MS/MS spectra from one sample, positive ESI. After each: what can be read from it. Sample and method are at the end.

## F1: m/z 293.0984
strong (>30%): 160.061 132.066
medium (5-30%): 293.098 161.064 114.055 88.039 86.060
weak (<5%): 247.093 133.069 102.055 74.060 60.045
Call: EDTA, C10H16N2O8, [M+H]+, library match (level 2). SMILES C(C(=O)O)N(CCN(CC(=O)O)CC(=O)O)CC(=O)O No standard was run, so an isomer is possible. Class: Carboxylic acids and derivatives. Retention 273 s.

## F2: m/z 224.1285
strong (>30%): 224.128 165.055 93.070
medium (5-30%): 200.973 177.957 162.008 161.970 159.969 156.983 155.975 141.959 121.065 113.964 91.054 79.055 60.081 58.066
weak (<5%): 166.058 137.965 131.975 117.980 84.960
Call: Composition C12H18NO3+; not identified further. Retention 277 s.

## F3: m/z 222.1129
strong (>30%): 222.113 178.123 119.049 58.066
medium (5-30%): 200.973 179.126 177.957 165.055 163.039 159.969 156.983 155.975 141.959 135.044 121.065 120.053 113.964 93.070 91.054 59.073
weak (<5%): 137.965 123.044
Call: Composition C12H16NO3+; not identified further. Retention 278 s.

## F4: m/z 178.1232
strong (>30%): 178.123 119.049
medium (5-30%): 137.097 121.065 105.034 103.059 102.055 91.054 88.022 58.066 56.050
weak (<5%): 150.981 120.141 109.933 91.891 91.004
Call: Composition C11H16NO+; not identified further. Retention 280 s.
Possible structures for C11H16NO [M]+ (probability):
(2-formylphenyl)methyl-trimethylazanium, C[N+](C)(C)Cc1ccccc1C=O (0.08)
[(E)-2-(4-hydroxyphenyl)ethenyl]-trimethylazanium, C[N+](C)(C)C=Cc1ccc(O)cc1 (0.05)
other (0.87)

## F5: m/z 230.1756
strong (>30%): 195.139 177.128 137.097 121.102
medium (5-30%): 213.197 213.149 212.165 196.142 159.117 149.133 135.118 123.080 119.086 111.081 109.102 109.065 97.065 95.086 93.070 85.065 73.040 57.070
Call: C12H24NO3+; most likely C12H20O3 as [M+NH4]+. No structure assigned. Class: Lactones. Retention 287 s.

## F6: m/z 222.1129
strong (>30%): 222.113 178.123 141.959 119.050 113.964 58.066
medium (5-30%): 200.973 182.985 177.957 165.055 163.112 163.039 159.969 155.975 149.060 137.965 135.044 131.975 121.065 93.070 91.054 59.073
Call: Composition C12H16NO3+; not identified further. Retention 288 s.

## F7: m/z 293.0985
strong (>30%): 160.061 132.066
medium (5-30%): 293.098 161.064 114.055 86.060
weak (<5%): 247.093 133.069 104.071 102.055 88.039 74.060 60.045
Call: EDTA, C10H16N2O8, [M+H]+, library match (level 2). SMILES O=C(O)CN(CCN(CC(=O)O)CC(=O)O)CC(=O)O. (Organic acids and derivatives / Carboxylic acids and derivatives). Retention 294 s.

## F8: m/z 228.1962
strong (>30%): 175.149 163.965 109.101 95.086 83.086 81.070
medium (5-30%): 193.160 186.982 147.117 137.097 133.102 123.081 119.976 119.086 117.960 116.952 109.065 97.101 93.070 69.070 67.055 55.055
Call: Composition C13H26NO2+; not identified further. Class: Fatty Acyls. Retention 304 s.

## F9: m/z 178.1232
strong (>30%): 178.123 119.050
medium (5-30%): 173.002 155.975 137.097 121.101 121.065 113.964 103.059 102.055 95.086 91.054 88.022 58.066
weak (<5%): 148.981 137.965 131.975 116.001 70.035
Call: Composition C11H16NO+; not identified further. Retention 306 s.
Possible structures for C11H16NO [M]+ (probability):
(2-formylphenyl)methyl-trimethylazanium, C[N+](C)(C)Cc1ccccc1C=O (0.19)
[(E)-2-(4-hydroxyphenyl)ethenyl]-trimethylazanium, C[N+](C)(C)C=Cc1ccc(O)cc1 (0.09)
(3-formylphenyl)methyl-trimethylazanium, C[N+](C)(C)Cc1cccc(C=O)c1 (0.05)
trimethyl(phenacyl)azanium, C[N+](C)(C)CC(=O)c1ccccc1 (0.04)
other (0.63)

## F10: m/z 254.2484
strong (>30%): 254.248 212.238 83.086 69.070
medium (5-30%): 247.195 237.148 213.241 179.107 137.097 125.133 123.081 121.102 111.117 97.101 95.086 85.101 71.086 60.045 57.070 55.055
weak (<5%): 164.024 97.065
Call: C16H32NO+; most likely C16H31NO as [M+H]+. No structure assigned. Retention 311 s.

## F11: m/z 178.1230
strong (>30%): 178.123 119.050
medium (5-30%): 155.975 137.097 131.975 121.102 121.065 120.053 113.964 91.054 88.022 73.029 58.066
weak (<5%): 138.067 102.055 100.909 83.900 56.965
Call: Composition C11H16NO+; not identified further. Retention 330 s.
Possible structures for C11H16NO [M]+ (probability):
trimethyl(phenacyl)azanium, C[N+](C)(C)CC(=O)c1ccccc1 (0.26)
(2-formylphenyl)methyl-trimethylazanium, C[N+](C)(C)Cc1ccccc1C=O (0.20)
(3-formylphenyl)methyl-trimethylazanium, C[N+](C)(C)Cc1cccc(C=O)c1 (0.13)
[(E)-2-(4-hydroxyphenyl)ethenyl]-trimethylazanium, C[N+](C)(C)C=Cc1ccc(O)cc1 (0.12)
(4-formylphenyl)methyl-trimethylazanium, C[N+](C)(C)Cc1ccc(C=O)cc1 (0.05)
other (0.24)

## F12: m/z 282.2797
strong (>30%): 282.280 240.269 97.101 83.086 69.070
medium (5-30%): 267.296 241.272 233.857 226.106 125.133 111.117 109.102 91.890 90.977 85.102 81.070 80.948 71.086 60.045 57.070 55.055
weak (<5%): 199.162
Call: Composition C18H36NO+; not identified further. Retention 339 s.
Possible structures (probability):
N-[(E)-hexadec-2-enyl]acetamide, CCCCCCCCCCCCCC=CCNC(C)=O as [M+H]+ (0.38)
N-[(2S,3R)-3-hydroxyhexadecan-2-yl]acetamide, CCCCCCCCCCCCCC(O)C(C)NC(C)=O as [M+H-H2O]+ (0.08)
other (0.54)

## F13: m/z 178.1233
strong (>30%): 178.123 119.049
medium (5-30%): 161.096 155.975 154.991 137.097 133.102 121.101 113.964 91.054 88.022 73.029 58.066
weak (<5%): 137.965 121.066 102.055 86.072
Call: Composition C11H16NO+; not identified further. Retention 342 s.

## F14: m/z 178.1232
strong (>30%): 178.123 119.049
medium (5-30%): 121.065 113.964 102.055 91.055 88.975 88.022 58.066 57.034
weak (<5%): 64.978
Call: Composition C11H16NO+; not identified further. Retention 353 s.
Possible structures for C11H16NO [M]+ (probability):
(3-formylphenyl)methyl-trimethylazanium, C[N+](C)(C)Cc1cccc(C=O)c1 (0.33)
(2-formylphenyl)methyl-trimethylazanium, C[N+](C)(C)Cc1ccccc1C=O (0.27)
trimethyl(phenacyl)azanium, C[N+](C)(C)CC(=O)c1ccccc1 (0.16)
(4-formylphenyl)methyl-trimethylazanium, C[N+](C)(C)Cc1ccc(C=O)cc1 (0.04)
other (0.20)

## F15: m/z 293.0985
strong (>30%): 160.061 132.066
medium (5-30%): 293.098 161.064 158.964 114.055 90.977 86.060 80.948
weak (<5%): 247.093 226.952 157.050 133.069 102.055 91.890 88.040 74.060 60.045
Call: EDTA, C10H16N2O8, [M+H]+, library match (level 2). SMILES C(C(=O)O)N(CCN(CC(=O)O)CC(=O)O)CC(=O)O. Compound class: Organic acids and derivatives > Carboxylic acids and derivatives. Retention 356 s.

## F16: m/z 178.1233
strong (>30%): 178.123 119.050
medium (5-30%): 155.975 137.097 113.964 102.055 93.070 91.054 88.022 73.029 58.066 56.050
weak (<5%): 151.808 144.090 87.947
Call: Composition C11H16NO+; not identified further. Retention 368 s.
Possible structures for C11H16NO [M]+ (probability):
trimethyl(phenacyl)azanium, C[N+](C)(C)CC(=O)c1ccccc1 (0.26)
(2-formylphenyl)methyl-trimethylazanium, C[N+](C)(C)Cc1ccccc1C=O (0.20)
(3-formylphenyl)methyl-trimethylazanium, C[N+](C)(C)Cc1cccc(C=O)c1 (0.13)
[(E)-2-(4-hydroxyphenyl)ethenyl]-trimethylazanium, C[N+](C)(C)C=Cc1ccc(O)cc1 (0.12)
(4-formylphenyl)methyl-trimethylazanium, C[N+](C)(C)Cc1ccc(C=O)cc1 (0.05)
other (0.24)

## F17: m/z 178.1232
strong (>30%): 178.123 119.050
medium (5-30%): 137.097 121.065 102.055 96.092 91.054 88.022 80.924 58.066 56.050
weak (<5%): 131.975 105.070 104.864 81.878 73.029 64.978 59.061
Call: Composition C11H16NO+; not identified further. Retention 379 s.
Possible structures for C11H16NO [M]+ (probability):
(2-formylphenyl)methyl-trimethylazanium, C[N+](C)(C)Cc1ccccc1C=O (0.08)
[(E)-2-(4-hydroxyphenyl)ethenyl]-trimethylazanium, C[N+](C)(C)C=Cc1ccc(O)cc1 (0.05)
other (0.87)

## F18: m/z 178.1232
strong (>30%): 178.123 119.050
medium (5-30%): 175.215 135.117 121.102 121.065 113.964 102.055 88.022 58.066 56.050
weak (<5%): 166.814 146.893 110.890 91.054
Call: Composition C11H16NO+; not identified further. Retention 392 s.
Possible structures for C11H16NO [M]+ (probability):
(2-formylphenyl)methyl-trimethylazanium, C[N+](C)(C)Cc1ccccc1C=O (0.08)
[(E)-2-(4-hydroxyphenyl)ethenyl]-trimethylazanium, C[N+](C)(C)C=Cc1ccc(O)cc1 (0.05)
other (0.87)

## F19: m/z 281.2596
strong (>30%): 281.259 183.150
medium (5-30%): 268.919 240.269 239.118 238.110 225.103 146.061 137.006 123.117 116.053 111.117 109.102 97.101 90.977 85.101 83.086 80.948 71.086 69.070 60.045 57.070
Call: Composition C17H33N2O+; not identified further. This ion alone may not settle the call. Retention 423 s.

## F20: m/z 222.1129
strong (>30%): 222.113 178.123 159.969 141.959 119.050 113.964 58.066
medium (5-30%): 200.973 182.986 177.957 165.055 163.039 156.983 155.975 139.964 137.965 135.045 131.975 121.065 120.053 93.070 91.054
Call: Composition C12H16NO3+; not identified further. Retention 426 s.

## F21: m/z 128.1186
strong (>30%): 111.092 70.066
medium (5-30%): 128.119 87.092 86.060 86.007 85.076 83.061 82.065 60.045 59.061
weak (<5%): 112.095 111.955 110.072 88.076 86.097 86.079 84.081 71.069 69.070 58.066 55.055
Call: Composition C6H14N3+; not identified further. Retention 427 s.
Possible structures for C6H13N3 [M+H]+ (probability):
2-(2-methyl-4,5-dihydroimidazol-1-yl)ethanamine, CC1=NCCN1CCN (0.10)
other (0.90)

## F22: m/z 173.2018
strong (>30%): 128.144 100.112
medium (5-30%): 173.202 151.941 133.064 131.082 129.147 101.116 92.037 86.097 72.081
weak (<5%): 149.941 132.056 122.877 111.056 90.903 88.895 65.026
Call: C10H25N2+; most likely C10H24N2 as [M+H]+. No structure assigned. Class: Organonitrogen compounds. Retention 436 s.
Possible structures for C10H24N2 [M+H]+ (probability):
1-N,1-N,3-N-triethylbutane-1,3-diamine, CCNC(C)CCN(CC)CC (0.13)
other (0.87)

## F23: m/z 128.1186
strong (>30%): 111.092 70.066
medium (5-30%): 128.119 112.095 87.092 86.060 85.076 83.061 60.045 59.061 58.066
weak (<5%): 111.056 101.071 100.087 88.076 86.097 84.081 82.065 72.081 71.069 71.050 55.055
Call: Composition C6H14N3+; not identified further. Retention 438 s.
Possible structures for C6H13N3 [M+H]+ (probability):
2-(2-methyl-4,5-dihydroimidazol-1-yl)ethanamine, CC1=NCCN1CCN (0.10)
other (0.90)

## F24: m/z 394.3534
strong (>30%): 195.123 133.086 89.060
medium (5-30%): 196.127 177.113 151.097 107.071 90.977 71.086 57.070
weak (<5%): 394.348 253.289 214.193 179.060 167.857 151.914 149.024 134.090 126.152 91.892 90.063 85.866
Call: C21H48NO5+; most likely C21H44O5 as [M+NH4]+. No structure assigned. Class: Organooxygen compounds. Retention 444 s.
Possible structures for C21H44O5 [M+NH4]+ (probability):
2-[2-[2-(2-tridecoxyethoxy)ethoxy]ethoxy]ethanol, CCCCCCCCCCCCCOCCOCCOCCOCCO (0.13)
2-[2-[2-(2-tridecan-7-yloxyethoxy)ethoxy]ethoxy]ethanol, CCCCCCC(CCCCCC)OCCOCCOCCOCCO (0.06)
CCCCCCCCCCCC(C)OCCOCCOCCOCCO (in silico) (0.04)
other (0.77)

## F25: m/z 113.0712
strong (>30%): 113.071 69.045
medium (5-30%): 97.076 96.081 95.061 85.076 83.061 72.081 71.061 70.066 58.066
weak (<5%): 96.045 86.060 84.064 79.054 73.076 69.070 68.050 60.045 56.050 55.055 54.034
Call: C5H9N2O+; most likely C5H8N2O as [M+H]+. No structure assigned. Retention 444 s.
Possible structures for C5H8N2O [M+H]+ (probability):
OCCn1ccnc1 (0.18)
other (0.82)

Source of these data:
Organism or sample type: Rattus norvegicus
MS platform: Q Exactive
Sex: male
Project: Nicotine Feeding Response Metabolomics
